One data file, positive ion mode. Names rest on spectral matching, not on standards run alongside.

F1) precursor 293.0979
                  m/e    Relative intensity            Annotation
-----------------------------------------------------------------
              84.9602                     2
              86.0606                     6             C4H8NO+
              88.0398                     6            C3H6NO2+
             102.0554                     4            C4H8NO2+
             102.0916                     1
             114.0552                     8            C5H8NO2+
             123.1171                     1
             128.1435                     4
             130.1591                    23
             132.0656                    65           C5H10NO3+
             133.0690                     5
             143.0942                     1
             160.0604                   100 C6H10NO4+ (piece *CCN(CC(=O)O)CC(=O)O)
             161.0639                     7
             162.1125                     3           C7H16NO3+
             193.1386                     2
             202.1071                     2
             219.9659                     1
             247.0916                     2          C9H15N2O6+
             265.0603                     1
             266.0436                     1
             293.0974                    11           precursor
-> Neutral formula C10H16N2O8 ([M+H]+); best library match EDTA, SMILES O=C(O)CN(CCN(CC(=O)O)CC(=O)O)CC(=O)O. It comes off at 19 s.

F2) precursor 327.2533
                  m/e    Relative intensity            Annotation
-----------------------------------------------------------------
              81.0704                     3
              83.0861                     3
              89.0603                     2
              93.0702                     1
              95.0859                     3
              97.1014                     2
             109.1014                    30              C8H13+
             110.1047                     3
             121.1013                     3
             123.0806                     3
             127.1118                   100             C8H15O+
             128.1152                    10
             135.1170                     2
             149.0710                     1
             151.0864                     5
             271.1445                     1
             327.2541                    52           precursor
-> The ion is C19H35O4+. (p = 1.00). It comes off at 447 s.

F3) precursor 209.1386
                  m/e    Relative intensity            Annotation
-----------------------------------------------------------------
              86.0979                    10
              89.0602                    76             C4H9O2+
             103.0758                   100            C5H11O2+
             104.0803                     7
             106.0666                    13
             121.0778                     6
             123.0919                    34
             124.0774                     9
             133.0859                    26
             149.0607                     6
             149.0729                    43
             151.0398                     5
             167.0838                     7
             183.1492                    15
             185.9304                    10
             186.9673                     6
             190.9366                     6
             192.0800                    12
             192.1050                     6
             200.9187                    16
             203.9384                    40
             209.1408                     7           precursor
-> The ion is C9H21O5+. Possibly formed in the source. (p = 1.00). It comes off at 122 s.

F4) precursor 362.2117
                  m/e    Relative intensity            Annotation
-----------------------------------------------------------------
             105.0338                    14
             106.0370                     1
             123.0918                     2
             147.0439                     1             C9H7O2+
             175.0389                     2
             182.0964                     2            C13H12N+
             203.0720                     1
             204.0806                    10 C15H10N+ (piece *C(C#N)=C(c1ccccc1)c1ccccc1)
             205.0846                     2
             206.0966                     1 C15H12N+ (piece *C(C#N)=C(c1ccccc1)c1ccccc1)
             222.0912                     3           C15H12NO+
             232.0755                   100 C16H10NO+ (piece *C(=O)C(C#N)=C(c1ccccc1)c1ccccc1)
             233.0788                    20
             234.0820                     1
             250.0860                    59 C16H12NO2+ (piece *OC(=O)C(C#N)=C(c1ccccc1)c1ccccc1)
             251.0894                    12
-> [M+H]+ of Octocrylene (C24H27NO2); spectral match. CCCCC(CC)COC(=O)C(C#N)=C(c1ccccc1)c1ccccc1. It comes off at 470 s.

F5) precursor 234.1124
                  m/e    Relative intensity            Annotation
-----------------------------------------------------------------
              88.0762                   100            C4H10NO+
             100.0761                    62            C5H10NO+
             101.0610                     4
             101.0804                     3
             111.0442                    11             C6H7O2+
             126.0916                    10            C7H12NO+
             128.0706                    20           C6H10NO2+
             129.0562                     4
             135.0440                     8             C8H7O2+
             145.0758                     5
             149.0709                    39
             153.0783                     7
             155.0701                    13
             163.0295                     3
             164.1091                     4
             171.0679                     4
             173.0821                    12
             192.1042                     4
             206.1175                    53          C12H16NO2+
             207.1238                     9
             217.1067                     6
             234.1122                    81           precursor
-> Tentative composition C13H16NO3+. (p = 0.80). It comes off at 62 s.

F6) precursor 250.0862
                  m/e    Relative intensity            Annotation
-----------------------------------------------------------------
              95.0496                     1
             104.0498                     2
             105.0338                    30              C7H5O+
             106.0371                     3
             147.0439                     1
             157.0283                     1
             175.0387                     2
             176.0618                     1
             177.0697                     4
             178.0769                     1
             181.0711                     2
             182.0963                     2
             195.0803                     1
             203.0727                     4
             204.0806                    28            C15H10N+
             205.0846                     5
             206.0970                     1
             222.0911                     5           C15H12NO+
             232.0754                   100           C16H10NO+
             233.0787                    22
             234.0819                     1
             250.0859                    23           precursor
-> The ion is C16H12NO2+. (p = 1.00) Possibly an in-source product of F4. It comes off at 470 s.

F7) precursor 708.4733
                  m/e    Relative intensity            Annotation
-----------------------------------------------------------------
              84.0455                     2
              84.0823                     6
              87.0455                     8             C4H7O2+
              87.0810                    21             C5H11O+
              89.0602                    84             C4H9O2+
             103.0757                   100            C5H11O2+
             104.0801                     4
             117.0926                    13            C6H13O2+
             129.1038                     5
             131.1068                    30            C7H15O2+
             133.0877                    33
             147.1036                    33
             149.0727                     5
             175.1355                    11           C12H17N+•
             177.1123                    11            C8H17O4+
             193.0973                     9
             219.0763                    21
             367.1467                     4
             385.2484                     5
             561.2611                     6
             693.3486                     5
             708.4749                    13           precursor
-> The ion is C32H70NO15+. Class: Organooxygen compounds. (p = 0.94). It comes off at 234 s.

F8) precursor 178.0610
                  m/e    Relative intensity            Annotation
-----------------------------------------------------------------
              89.0611                     5
              91.0546                    18               C7H7+
              92.0499                    10              C6H6N+
              93.0577                     6
             119.0493                    59
             120.0526                     6
             128.9523                     7
             133.0400                    12            C7H5N2O+
             133.0760                     8
             135.0318                    31           C7H5NO2+•
             135.0553                   100            C7H7N2O+
             135.0934                    10
             136.0593                     9
             144.0387                     5
             149.0710                     6
             155.9748                     8
             161.0345                    30           C8H5N2O2+
             161.0729                    21
             163.0865                    16
             172.9530                     7
             174.9850                    13
             178.0610                    44           precursor
-> The ion is C8H8N3O2+. (p = 0.97). It comes off at 37 s.

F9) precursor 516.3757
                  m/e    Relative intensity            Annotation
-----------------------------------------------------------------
              87.0446                     9             C4H7O2+
              87.0810                     8             C5H11O+
              89.0602                    55             C4H9O2+
             100.0761                    31
             103.0757                   100            C5H11O2+
             117.0912                     7            C6H13O2+
             123.0918                    89
             131.1067                    14            C7H15O2+
             133.0860                    28
             147.1015                    35            C7H15O3+
             149.0709                    32
             175.1327                     7            C9H19O3+
             177.1119                     8            C8H17O4+
             222.1599                    13
             248.1391                    13
             271.1548                     8           C14H23O5+
             297.1342                    31
             323.1139                    10
             370.2233                    20
             396.2026                    24
             445.1978                    20
             516.3740                    37           precursor
-> The ion is C24H54NO10+. (p = 0.91). It comes off at 215 s.

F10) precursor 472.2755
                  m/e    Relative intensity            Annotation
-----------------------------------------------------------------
              83.0505                    16              C5H7O+
              87.0446                    40             C4H7O2+
              89.0602                   100             C4H9O2+
              90.0642                     5
              95.0501                     5              C6H7O+
              99.0444                    41             C5H7O2+
             107.0715                     6            C4H11O3+
             111.0456                    37             C6H7O2+
             125.0610                     7             C7H9O2+
             129.0562                     5             C6H9O3+
             131.0714                     5            C6H11O3+
             133.0860                    62
             151.0984                     5
             155.0701                    36
             173.0822                     4            C8H13O4+
             175.0983                     4            C8H15O4+
             177.1142                    14          C11H15NO+•
             199.0986                     6           C10H15O4+
             261.1347                     4
             305.1630                     6
             455.2489                    68          C20H39O11+
             456.2604                    15
-> C20H42NO11+; most likely C20H38O11 as [M+NH4]+. No structure assigned. (p = 0.95). It comes off at 132 s.
Possible structures for C20H38O11 [M+NH4]+ (probability): OCCOCCOCCOCCOC1COC2C(OCCOCCOCCO)COC12 (in silico) (0.12); OCCOCCOCCOCCOC=COC=COCCOCCOCCOCCO (in silico) (0.03); something else (0.85)

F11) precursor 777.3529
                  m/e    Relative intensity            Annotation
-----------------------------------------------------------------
              80.0558                     2
              87.0446                     5             C4H7O2+
              89.0602                    15             C4H9O2+
             102.0690                     3
             103.0768                     1            C5H11O2+
             113.0612                     1             C6H9O2+
             117.0926                     1            C6H13O2+
             124.0823                     1
             131.0720                     1
             133.0859                     9
             146.0939                     1
             149.0716                     1
             155.0719                     1
             155.1007                     1
             177.1119                     3            C8H17O4+
             199.1271                     1
             221.1415                     1
             473.2081                     1
             543.2498                     1
             689.2976                     1        C30H50NaO16+
             777.3506                   100           precursor
-> The ion is C34H58NaO18+. Another ion of the same compound would help confirm this. (p = 0.92). It comes off at 254 s.

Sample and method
Source: Homo sapiens
MS platform: Q Exactive
Preparation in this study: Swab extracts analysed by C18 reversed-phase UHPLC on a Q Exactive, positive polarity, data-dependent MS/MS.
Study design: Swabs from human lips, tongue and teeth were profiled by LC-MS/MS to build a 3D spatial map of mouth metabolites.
Method: C18 RP-UHPLC, Q Exactive, positive mode
Material: mouth swab
Study: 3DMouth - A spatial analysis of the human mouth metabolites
Tags: Human, Swab, Mouth, Teeth
Accession: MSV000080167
